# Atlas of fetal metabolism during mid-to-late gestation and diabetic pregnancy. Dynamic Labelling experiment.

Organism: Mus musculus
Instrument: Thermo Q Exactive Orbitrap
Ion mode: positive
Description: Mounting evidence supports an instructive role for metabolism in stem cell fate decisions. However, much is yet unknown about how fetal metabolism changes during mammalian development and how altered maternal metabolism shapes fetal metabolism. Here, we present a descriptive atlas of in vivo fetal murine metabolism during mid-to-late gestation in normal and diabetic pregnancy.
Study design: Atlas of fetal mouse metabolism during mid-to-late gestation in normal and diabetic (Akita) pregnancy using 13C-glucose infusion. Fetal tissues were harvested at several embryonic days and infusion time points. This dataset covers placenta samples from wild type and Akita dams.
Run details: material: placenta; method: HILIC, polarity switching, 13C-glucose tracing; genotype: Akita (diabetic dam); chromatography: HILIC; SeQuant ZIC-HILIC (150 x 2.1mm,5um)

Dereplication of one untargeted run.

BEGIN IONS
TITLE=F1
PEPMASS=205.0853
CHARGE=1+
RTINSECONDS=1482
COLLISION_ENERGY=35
95.0911 4
121.0289 6 C7H5O2+ (C5H8O lost)
149.0232 100 C8H5O3+ (C4H8 lost)
187.8926 4
190.0498 7
END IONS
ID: Composition C12H13O3+; not identified further.
Ranked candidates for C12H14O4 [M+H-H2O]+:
Diethyl phthalate, CCOC(=O)c1ccccc1C(=O)OCC (0.11)
Monobutyl phthalate, CCCCOC(=O)c1ccccc1C(=O)O (0.03)
other (0.86)

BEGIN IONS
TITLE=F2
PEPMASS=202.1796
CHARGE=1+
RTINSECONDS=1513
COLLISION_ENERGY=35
50.0206 6
62.0607 24 C2H8NO+
102.0915 72 C5H12NO+
202.1797 100 C11H24NO2+ precursor
END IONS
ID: Composition C11H24NO2+; not identified further.
Ranked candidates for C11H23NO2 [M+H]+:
4-Hydroxy-1-(2-hydroxyethyl)-2,2,6,6-tetramethylpiperidine, CC1(C)CC(O)CC(C)(C)N1CCO (0.46)
other (0.54)

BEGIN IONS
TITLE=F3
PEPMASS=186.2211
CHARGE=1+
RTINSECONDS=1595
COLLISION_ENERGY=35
57.0706 46 C4H9+
59.9709 28
71.0862 76 C5H11+
85.1020 48 C6H13+
160.1993 34
172.2251 39
186.2218 100 C12H28N+ precursor
END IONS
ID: Composition C12H28N+; not identified further. Likely class: Organonitrogen compounds.

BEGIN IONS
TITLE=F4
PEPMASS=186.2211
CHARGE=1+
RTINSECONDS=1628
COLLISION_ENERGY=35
57.0706 100 C4H9+
71.0862 99 C5H11+
77.9695 47
85.1018 56 C6H13+
184.2065 45
186.2215 60 C12H28N+ precursor
END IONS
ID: Composition C12H28N+; not identified further. Likely class: Organonitrogen compounds.
